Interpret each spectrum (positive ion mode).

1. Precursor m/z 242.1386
242.137 ... 9 "precursor"
226.116 ... 15
225.112 ... 100 "C12H17O4+ (NH3 lost)"
207.102 ... 25 "C12H15O3+ (H2O + NH3 lost)"
201.112 ... 9 "C10H17O4+ (C2H3N lost)"
189.091 ... 28 "C12H13O2+ (2 H2O + NH3 lost)"
179.106 ... 8 "C11H15O2+ (CH5NO2 lost)"
167.071 ... 7 "C9H11O3+ (C3H9NO lost)"
165.091 ... 17 "C10H13O2+ (C2H7NO2 lost)"
161.096 ... 12 "C11H13O+ (CH7NO3 lost)"
147.081 ... 29 "C10H11O+ (C2H9NO3 lost)"
143.086 ... 12 "C11H11+ (CH9NO4 lost)"
137.096 ... 22 "C9H13O+"
126.128 ... 10
123.081 ... 10 "C8H11O+"
121.065 ... 16 "C8H9O+"
119.086 ... 26 "C9H11+"
85.029 ... 8 "C4H5O2+"
Annotation: Ion formula C12H20NO4+; adduct and structure open. (p = 0.99). tR 2.7 min.

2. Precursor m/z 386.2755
369.249 ... 9 "C17H37O8+ (NH3 lost)"
205.144 ... 3
191.128 ... 6 "C9H19O4+"
177.112 ... 8 "C8H17O4+"
147.102 ... 24 "C7H15O3+"
141.147 ... 3
140.144 ... 16
133.086 ... 48 "C6H13O3+"
126.128 ... 4
103.075 ... 20 "C5H11O2+"
101.060 ... 6 "C5H9O2+"
90.063 ... 3
89.060 ... 100 "C4H9O2+"
87.044 ... 8 "C4H7O2+"
74.097 ... 3
73.029 ... 3
59.050 ... 27 "C3H7O+"
58.066 ... 30
Annotation: Ion formula C17H40NO8+; adduct and structure open. Likely class: Organooxygen compounds. (p = 1.00). tR 2.7 min.

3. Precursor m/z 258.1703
241.144 ... 13 "C13H21O4+ (NH3 lost)"
205.122 ... 14 "C13H17O2+ (2 H2O + NH3 lost)"
191.107 ... 19 "C12H15O2+ (CH9NO2 lost)"
183.102 ... 27 "C10H15O3+ (C3H9NO lost)"
181.086 ... 11 "C10H13O3+ (C3H11NO lost)"
151.076 ... 60
145.101 ... 13 "C11H13+"
143.071 ... 21 "C7H11O3+"
140.144 ... 25
135.117 ... 15 "C10H15+"
126.128 ... 12
125.060 ... 19 "C7H9O2+"
123.081 ... 59 "C8H11O+"
113.060 ... 12 "C6H9O2+"
97.065 ... 19 "C6H9O+"
95.086 ... 14 "C7H11+"
69.070 ... 26 "C5H9+"
58.066 ... 100
Annotation: Ion formula C13H24NO4+; adduct and structure open. (p = 0.94). tR 2.8 min.

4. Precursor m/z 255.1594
255.158 ... 76 "precursor"
239.128 ... 95 "C13H19O4+ (CH4 lost)"
237.112 ... 29
221.118 ... 40 "C13H17O3+ (CH6O lost)"
203.107 ... 58 "C13H15O2+ (CH8O2 lost)"
181.086 ... 37 "C10H13O3+ (C4H10O lost)"
179.107 ... 77 "C11H15O2+ (C3H8O2 lost)"
163.076 ... 52
161.096 ... 56 "C11H13O+ (C3H10O3 lost)"
151.112 ... 39 "C10H15O+"
151.076 ... 41 "C9H11O2+"
149.060 ... 97
140.143 ... 33
133.101 ... 100 "C10H13+"
123.081 ... 76 "C8H11O+"
105.034 ... 37 "C7H5O+"
69.070 ... 31 "C5H9+"
58.066 ... 45
Annotation: C14H23O4+; most likely C14H22O4 as [M+H]+. No structure assigned. (p = 0.95). tR 2.9 min.

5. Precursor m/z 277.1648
260.158 ... 14
259.154 ... 100 "C13H23O5+ (H2O lost)"
241.144 ... 4
201.112 ... 9 "C10H17O4+ (C3H8O2 lost)"
174.084 ... 6
173.081 ... 59 "C8H13O4+"
155.071 ... 17
149.024 ... 4
143.070 ... 12 "C7H11O3+"
133.050 ... 5 "C5H9O4+"
127.075 ... 8 "C7H11O2+"
125.060 ... 6 "C7H9O2+"
116.042 ... 3
115.039 ... 84 "C5H7O3+"
113.060 ... 14 "C6H9O2+"
88.048 ... 3
87.044 ... 70 "C4H7O2+"
69.070 ... 10 "C5H9+"
Annotation: C13H25O6+; most likely C13H24O6 as [M+H]+. No structure assigned. (p = 0.99). tR 3.0 min.

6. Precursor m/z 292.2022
292.202 ... 100 "precursor"
274.192 ... 2 "C16H24N3O+ (H2O lost)"
219.132 ... 2
219.113 ... 1
218.129 ... 12 "C12H16N3O+ (C4H10O lost)"
210.132 ... 2
209.129 ... 21 "C11H17N2O2+ (C5H9N lost)"
208.145 ... 3 "C11H18N3O+ (C5H8O lost)"
191.118 ... 1 "C11H15N2O+"
126.055 ... 6 "C6H8NO2+"
125.071 ... 4 "C6H9N2O+"
58.066 ... 1 "C3H8N+"
57.070 ... 11 "C4H9+"
Annotation: C16H26N3O2+; most likely C16H25N3O2 as [M+H]+. No structure assigned. Likely class: Organonitrogen compounds. (p = 0.99). tR 3.1 min.

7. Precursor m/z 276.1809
260.158 ... 4
259.154 ... 27 "C13H23O5+ (NH3 lost)"
242.147 ... 6
241.144 ... 39 "C13H21O4+ (H2O + NH3 lost)"
174.084 ... 9
173.081 ... 100 "C8H13O4+"
156.074 ... 6
155.070 ... 60
138.063 ... 7
137.060 ... 84 "C8H9O2+"
127.075 ... 9 "C7H11O2+"
111.044 ... 5 "C6H7O2+"
109.065 ... 11 "C7H9O+"
81.070 ... 8 "C6H9+"
Annotation: Ion formula C13H26NO5+; adduct and structure open. (p = 0.99). tR 3.1 min.

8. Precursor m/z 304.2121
287.185 ... 6 "C15H27O5+ (NH3 lost)"
270.178 ... 5
269.175 ... 46 "C15H25O4+ (H2O + NH3 lost)"
202.116 ... 7
201.112 ... 100 "C10H17O4+"
183.102 ... 12
165.091 ... 13 "C10H13O2+"
155.107 ... 8 "C9H15O2+"
147.081 ... 7 "C10H11O+"
137.096 ... 65 "C9H13O+"
119.086 ... 53 "C9H11+"
109.101 ... 6 "C8H13+"
101.023 ... 10 "C4H5O3+"
95.086 ... 9 "C7H11+"
93.070 ... 5 "C7H9+"
91.054 ... 6 "C7H7+"
90.977 ... 4
69.070 ... 5 "C5H9+"
Annotation: C15H30NO5+; most likely C15H26O5 as [M+NH4]+. No structure assigned. (p = 1.00). tR 3.2 min.

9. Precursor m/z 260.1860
242.147 ... 9
241.144 ... 21
201.112 ... 9 "C10H17O4+ (C3H9N lost)"
174.085 ... 15
173.081 ... 82 "C8H13O4+ (C5H13N lost)"
159.065 ... 8 "C7H11O4+"
155.070 ... 60
138.063 ... 18
137.096 ... 11 "C9H13O+"
137.060 ... 100 "C8H9O2+"
127.076 ... 23 "C7H11O2+"
119.086 ... 8 "C9H11+"
111.044 ... 15 "C6H7O2+"
109.065 ... 26 "C7H9O+"
97.065 ... 8 "C6H9O+"
95.086 ... 14 "C7H11+"
81.070 ... 15 "C6H9+"
58.066 ... 12
Annotation: C13H26NO4+; most likely C13H22O4 as [M+NH4]+. No structure assigned. (p = 0.97). tR 3.2 min.

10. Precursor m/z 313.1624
313.162 ... 100 "precursor"
287.134 ... 3
255.120 ... 1
229.092 ... 1
149.060 ... 28 "C9H9O2+"
105.034 ... 4 "C7H5O+"
88.076 ... 1
58.066 ... 1
Annotation: C14H26NaO6+; most likely C14H26O6 as [M+Na]+. No structure assigned. This ion alone may not settle the call. (p = 0.92). tR 3.2 min.

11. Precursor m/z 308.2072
287.134 ... 5
274.173 ... 17
273.170 ... 100 "C14H25O5+ (H2O + NH3 lost)"
215.128 ... 15 "C11H19O4+ (C3H11NO2 lost)"
188.100 ... 4
187.097 ... 32
169.086 ... 9 "C9H13O3+"
159.065 ... 7 "C7H11O4+"
147.065 ... 7 "C6H11O4+"
140.144 ... 5
129.055 ... 19 "C6H9O3+"
126.128 ... 4
111.044 ... 40 "C6H7O2+"
101.060 ... 19 "C5H9O2+"
83.086 ... 4
83.049 ... 5 "C5H7O+"
69.070 ... 7 "C5H9+"
58.066 ... 11
Annotation: C14H30NO6+; most likely C14H26O6 as [M+NH4]+. No structure assigned. (p = 0.99). tR 3.2 min.

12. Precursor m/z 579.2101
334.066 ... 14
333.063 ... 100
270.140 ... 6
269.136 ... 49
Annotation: Unassigned. tR 3.2 min.

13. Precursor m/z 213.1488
213.149 ... 26 "precursor"
155.107 ... 6 "C9H15O2+ (C3H6O lost)"
137.096 ... 7 "C9H13O+ (C3H8O2 lost)"
135.117 ... 5
133.101 ... 3
123.081 ... 6
121.101 ... 4
111.081 ... 12 "C7H11O+"
110.105 ... 9
109.101 ... 100 "C8H13+"
109.065 ... 4 "C7H9O+"
97.065 ... 7 "C6H9O+"
95.086 ... 10 "C7H11+"
81.070 ... 6 "C6H9+"
69.070 ... 4 "C5H9+"
67.055 ... 22 "C5H7+"
57.034 ... 9 "C3H5O+"
55.055 ... 3 "C4H7+"
Annotation: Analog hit: FA 9:2 | [M+H]+ | delta +58.0419 | +C3H6O. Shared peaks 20, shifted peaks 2. That gives C12H20O3 ([M+H]+). The scaffold is a hypothesis. tR 3.3 min.

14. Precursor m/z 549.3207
479.265 ... 16
478.262 ... 49 "C26H40NO5S+ (H9NO3 lost)"
350.142 ... 8
335.237 ... 13
307.242 ... 31
253.195 ... 20 "C19H25+"
224.059 ... 9 "C7H14NO5S+"
213.164 ... 15 "C16H21+"
199.148 ... 12 "C15H19+"
197.132 ... 19 "C15H17+"
173.133 ... 8 "C13H17+"
171.117 ... 9 "C13H15+"
159.117 ... 12 "C12H15+"
145.101 ... 7 "C11H13+"
126.022 ... 100 "C2H8NO3S+"
119.086 ... 7 "C9H11+"
107.086 ... 7 "C8H11+"
58.066 ... 12 "C3H8N+"
Annotation: C26H49N2O8S+; most likely C26H45NO8S as [M+NH4]+. No structure assigned. (p = 0.72). tR 3.3 min.
Ranked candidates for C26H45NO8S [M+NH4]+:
  CC(CC(O)C(=O)NCCS(=O)(=O)O)C1CCC2C3C(O)CC4CC(O)CCC4(C)C3CC(O)C12C (0.11)
  CC(CC(O)C(=O)NCCS(=O)(=O)O)C1CC(O)C2C3C(O)CC4CC(O)CCC4(C)C3CCC12C (0.03)
  none of these (0.86)

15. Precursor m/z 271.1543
253.144 ... 41 "C14H21O4+ (H2O lost)"
187.097 ... 12 "C9H15O4+ (C5H8O lost)"
185.081 ... 100 "C9H13O4+ (C5H10O lost)"
169.086 ... 11 "C9H13O3+"
167.070 ... 59 "C9H11O3+"
151.075 ... 28 "C9H11O2+"
149.060 ... 45 "C9H9O2+"
139.076 ... 29 "C8H11O2+"
123.081 ... 19 "C8H11O+"
121.065 ... 62 "C8H9O+"
107.049 ... 12 "C7H7O+"
101.023 ... 42 "C4H5O3+"
93.070 ... 15 "C7H9+"
90.977 ... 10
85.029 ... 33 "C4H5O2+"
79.055 ... 12 "C6H7+"
67.055 ... 19 "C5H7+"
58.066 ... 19
Annotation: Best ion formula, uncertain: C14H23O5+. (p = 0.89). tR 3.3 min.

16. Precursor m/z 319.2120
300.278 ... 20
285.170 ... 78 "C15H25O5+ (CH6O lost)"
283.191 ... 100 "C16H27O4+ (2 H2O lost)"
215.128 ... 91 "C11H19O4+"
197.117 ... 21
180.110 ... 18
179.107 ... 80
161.096 ... 39 "C11H13O+"
155.107 ... 33 "C9H15O2+"
151.112 ... 54 "C10H15O+"
140.143 ... 19
137.096 ... 37 "C9H13O+"
133.101 ... 78 "C10H13+"
129.091 ... 22 "C7H13O2+"
109.101 ... 27 "C8H13+"
91.054 ... 21 "C7H7+"
69.070 ... 24 "C5H9+"
58.066 ... 66
Annotation: C16H31O6+; most likely C16H30O6 as [M+H]+. No structure assigned. (p = 0.90). tR 3.3 min.

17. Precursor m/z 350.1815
219.123 ... 4
216.131 ... 4
215.128 ... 32 "C11H19O4+"
202.115 ... 11
201.112 ... 100 "C10H17O4+"
187.097 ... 6 "C9H15O4+"
151.076 ... 4 "C9H11O2+"
140.144 ... 7
129.055 ... 4
121.065 ... 4 "C8H9O+"
115.039 ... 26 "C5H7O3+"
105.091 ... 9 "C5H13O2+"
97.065 ... 4 "C6H9O+"
90.977 ... 6
87.081 ... 6 "C5H11O+"
87.044 ... 13 "C4H7O2+"
69.070 ... 15 "C5H9+"
58.066 ... 13
Annotation: C15H28NO8+; most likely C15H24O8 as [M+NH4]+. No structure assigned. Likely class: Carboxylic acids and derivatives. (p = 0.96). tR 3.3 min.
Ranked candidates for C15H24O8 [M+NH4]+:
  CC(C)(COC(=O)CCCC(=O)O)COC(=O)CCCC(=O)O (in silico) (0.09)
  COC(=O)CCC(=O)OCC(C)(C)COC(=O)CCC(=O)OC (in silico) (0.04)
  none of these (0.87)

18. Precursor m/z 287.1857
287.186 ... 71 "precursor"
270.243 ... 44
253.144 ... 18 "C14H21O4+ (CH6O lost)"
252.232 ... 31
229.144 ... 28 "C12H21O4+ (C3H6O lost)"
201.112 ... 28 "C10H17O4+ (C5H10O lost)"
189.112 ... 15 "C9H17O4+ (C6H10O lost)"
183.102 ... 13 "C10H15O3+"
143.070 ... 100 "C7H11O3+"
125.096 ... 31 "C8H13O+"
125.060 ... 33 "C7H9O2+"
97.101 ... 27 "C7H13+"
97.065 ... 16 "C6H9O+"
90.977 ... 29
83.086 ... 13 "C6H11+"
79.055 ... 20 "C6H7+"
69.070 ... 54 "C5H9+"
67.055 ... 16 "C5H7+"
Annotation: Ion formula C15H27O5+; adduct and structure open. This ion alone may not settle the call. (p = 0.96). tR 3.4 min.

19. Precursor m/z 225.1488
225.149 ... 100 "precursor"
207.138 ... 46 "C13H19O2+ (H2O lost)"
165.055 ... 38
161.970 ... 24
147.117 ... 25 "C11H15+ (C2H6O3 lost)"
121.065 ... 31 "C8H9O+"
119.086 ... 16 "C9H11+"
109.065 ... 98 "C7H9O+"
107.086 ... 20 "C8H11+"
105.070 ... 24 "C8H9+"
95.086 ... 16 "C7H11+"
95.049 ... 16 "C6H7O+"
93.070 ... 63 "C7H9+"
90.977 ... 44
83.086 ... 32 "C6H11+"
81.070 ... 20 "C6H9+"
79.054 ... 23 "C6H7+"
58.066 ... 16
Annotation: Ion formula C13H21O3+; adduct and structure open. (p = 0.99). tR 3.4 min.

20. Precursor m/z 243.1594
243.159 ... 95 "precursor"
225.149 ... 11 "C13H21O3+ (H2O lost)"
207.138 ... 10 "C13H19O2+ (2 H2O lost)"
176.100 ... 6
175.097 ... 74 "C8H15O4+ (C5H8 lost)"
157.086 ... 57 "C8H13O3+ (C5H10O lost)"
139.112 ... 5 "C9H15O+"
139.076 ... 22 "C8H11O2+"
129.091 ... 12 "C7H13O2+"
121.101 ... 5 "C9H13+"
111.081 ... 48 "C7H11O+"
95.086 ... 5 "C7H11+"
93.070 ... 7 "C7H9+"
84.089 ... 5
83.086 ... 100 "C6H11+"
81.070 ... 5 "C6H9+"
69.070 ... 98 "C5H9+"
55.055 ... 21 "C4H7+"
Annotation: Ion formula C13H23O4+; adduct and structure open. (p = 0.99). tR 3.5 min.

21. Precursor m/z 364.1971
216.132 ... 13
215.128 ... 100 "C11H19O4+"
201.112 ... 17 "C10H17O4+"
147.065 ... 6 "C6H11O4+"
141.091 ... 4
140.143 ... 3
129.055 ... 12 "C6H9O3+"
123.081 ... 3
115.039 ... 9 "C5H7O3+"
111.044 ... 16 "C6H7O2+"
101.060 ... 6 "C5H9O2+"
87.044 ... 3
69.070 ... 10 "C5H9+"
58.066 ... 6
Annotation: C16H30NO8+; most likely C16H26O8 as [M+NH4]+. No structure assigned. (p = 1.00). tR 3.5 min.

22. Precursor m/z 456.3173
177.112 ... 9 "C8H17O4+"
133.086 ... 47 "C6H13O3+"
131.071 ... 7 "C6H11O3+"
103.075 ... 4 "C5H11O2+"
90.063 ... 5
89.060 ... 100 "C4H9O2+"
87.044 ... 13 "C4H7O2+"
85.065 ... 3
59.050 ... 11 "C3H7O+"
58.066 ... 7
Annotation: C21H46NO9+; most likely C21H42O9 as [M+NH4]+. No structure assigned. (p = 0.93). tR 3.5 min.

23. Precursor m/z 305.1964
287.186 ... 13 "C15H27O5+ (H2O lost)"
230.147 ... 14
229.144 ... 100 "C12H21O4+ (C3H8O2 lost)"
211.133 ... 4 "C12H19O3+ (C3H10O3 lost)"
189.112 ... 29 "C9H17O4+"
171.102 ... 19 "C9H15O3+"
143.107 ... 10 "C8H15O2+"
125.096 ... 48 "C8H13O+"
117.091 ... 11 "C6H13O2+"
111.044 ... 6 "C6H7O2+"
107.086 ... 8 "C8H11+"
101.060 ... 21 "C5H9O2+"
97.101 ... 32 "C7H13+"
90.977 ... 24
83.086 ... 6 "C6H11+"
59.050 ... 91 "C3H7O+"
57.034 ... 5 "C3H5O+"
55.055 ... 9 "C4H7+"
Annotation: C15H29O6+; most likely C15H28O6 as [M+H]+. No structure assigned. (p = 0.99). tR 3.6 min.
Ranked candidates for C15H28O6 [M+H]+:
  9-[2-(2-hydroxypropoxy)propoxy]-9-oxononanoic acid, CC(O)COC(C)COC(=O)CCCCCCCC(=O)O (0.05)
  bis(3-hydroxypropyl) nonanedioate, O=C(CCCCCCCC(=O)OCCCO)OCCCO (0.04)
  bis(2-hydroxypropyl) nonanedioate, CC(O)COC(=O)CCCCCCCC(=O)OCC(C)O (0.03)
  none of these (0.88)

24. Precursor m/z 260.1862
244.162 ... 8
243.159 ... 100 "C13H23O4+ (NH3 lost)"
225.149 ... 32 "C13H21O3+ (H2O + NH3 lost)"
203.128 ... 18 "C10H19O4+ (C3H7N lost)"
175.096 ... 10 "C8H15O4+ (C5H11N lost)"
157.086 ... 27 "C8H13O3+"
141.091 ... 63 "C8H13O2+"
139.112 ... 33 "C9H15O+"
139.076 ... 71 "C8H11O2+"
124.084 ... 9
123.081 ... 80 "C8H11O+"
121.101 ... 23 "C9H13+"
111.081 ... 22 "C7H11O+"
97.065 ... 26 "C6H9O+"
95.086 ... 31 "C7H11+"
93.070 ... 13 "C7H9+"
81.070 ... 25 "C6H9+"
69.070 ... 17 "C5H9+"
Annotation: Ion formula C13H26NO4+; adduct and structure open. (p = 1.00). tR 3.6 min.

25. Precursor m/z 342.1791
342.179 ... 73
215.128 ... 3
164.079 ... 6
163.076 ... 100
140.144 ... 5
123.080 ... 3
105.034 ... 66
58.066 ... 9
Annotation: No confident match or formula. tR 3.7 min.

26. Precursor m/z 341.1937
341.194 ... 100 "precursor"
255.121 ... 1
229.144 ... 2 "C12H21O4+"
169.086 ... 1
163.076 ... 28 "C10H11O2+"
143.070 ... 1 "C7H11O3+"
140.144 ... 1
137.096 ... 1 "C9H13O+"
123.042 ... 1
105.034 ... 16 "C7H5O+"
90.977 ... 3
80.948 ... 1
69.070 ... 1
58.066 ... 3
Annotation: C16H30NaO6+; most likely C16H30O6 as [M+Na]+. No structure assigned. This ion alone may not settle the call. (p = 0.91). tR 3.7 min.

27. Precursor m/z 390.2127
245.139 ... 16 "C12H21O5+"
242.147 ... 13
241.144 ... 82 "C13H21O4+"
228.132 ... 12
227.128 ... 100 "C12H19O4+"
215.128 ... 81 "C11H19O4+"
201.112 ... 15 "C10H17O4+"
173.081 ... 25 "C8H13O4+"
159.065 ... 44 "C7H11O4+"
155.070 ... 18 "C8H11O3+"
149.024 ... 77 "C8H5O3+"
141.055 ... 27 "C7H9O3+"
137.060 ... 20 "C8H9O2+"
129.055 ... 10 "C6H9O3+"
113.060 ... 13 "C6H9O2+"
111.044 ... 17 "C6H7O2+"
71.086 ... 10 "C5H11+"
69.070 ... 16 "C5H9+"
Annotation: C18H32NO8+; most likely C18H28O8 as [M+NH4]+. No structure assigned. (p = 0.99). tR 3.7 min.

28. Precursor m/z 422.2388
388.205 ... 22
387.202 ... 100 "C19H31O8+ (H2O + NH3 lost)"
369.191 ... 26 "C19H29O7+ (2 H2O + NH3 lost)"
257.175 ... 92 "C14H25O4+"
239.164 ... 18 "C14H23O3+"
215.128 ... 36 "C11H19O4+"
199.097 ... 40 "C10H15O4+"
189.112 ... 44 "C9H17O4+"
187.097 ... 18 "C9H15O4+"
171.102 ... 43 "C9H15O3+"
153.091 ... 30 "C9H13O2+"
131.034 ... 23 "C5H7O4+"
125.096 ... 54 "C8H13O+"
111.044 ... 26 "C6H7O2+"
97.101 ... 26 "C7H13+"
85.029 ... 36 "C4H5O2+"
69.070 ... 53 "C5H9+"
67.055 ... 18 "C5H7+"
Annotation: C19H36NO9+; most likely C19H32O9 as [M+NH4]+. No structure assigned. (p = 0.96). tR 3.7 min.

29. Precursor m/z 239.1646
239.164 ... 100 "precursor"
221.154 ... 51 "C14H21O2+ (H2O lost)"
185.133 ... 10 "C14H17+ (3 H2O lost)"
163.076 ... 10
161.133 ... 9 "C12H17+ (C2H6O3 lost)"
123.081 ... 14 "C8H11O+"
119.086 ... 15 "C9H11+"
109.065 ... 51 "C7H9O+"
107.086 ... 23 "C8H11+"
105.070 ... 9 "C8H9+"
105.034 ... 10
97.101 ... 10 "C7H13+"
97.065 ... 9 "C6H9O+"
95.086 ... 16 "C7H11+"
93.070 ... 22 "C7H9+"
81.070 ... 18 "C6H9+"
69.070 ... 9 "C5H9+"
55.055 ... 10 "C4H7+"
Annotation: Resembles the [M+H-2H2O]+ spectrum of FA 18:2;O3 (m/z 293.2111); the precursor differs by -C4H6. 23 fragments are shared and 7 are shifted. Ion formula C14H23O3+. Treat the relationship as a lead only. Possibly an in-source product of scan 28. tR 3.7 min.

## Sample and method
Species: Mus musculus
MS platform: Q Exactive
Study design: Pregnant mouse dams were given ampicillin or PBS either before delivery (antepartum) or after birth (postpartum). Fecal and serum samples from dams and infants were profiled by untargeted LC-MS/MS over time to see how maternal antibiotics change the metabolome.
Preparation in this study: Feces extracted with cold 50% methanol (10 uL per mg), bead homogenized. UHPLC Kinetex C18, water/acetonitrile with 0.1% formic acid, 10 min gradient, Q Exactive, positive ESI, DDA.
Method: C18 positive mode DDA Q Exactive
Material: serum
Study: Maternal Infant Mouse Antibiotics
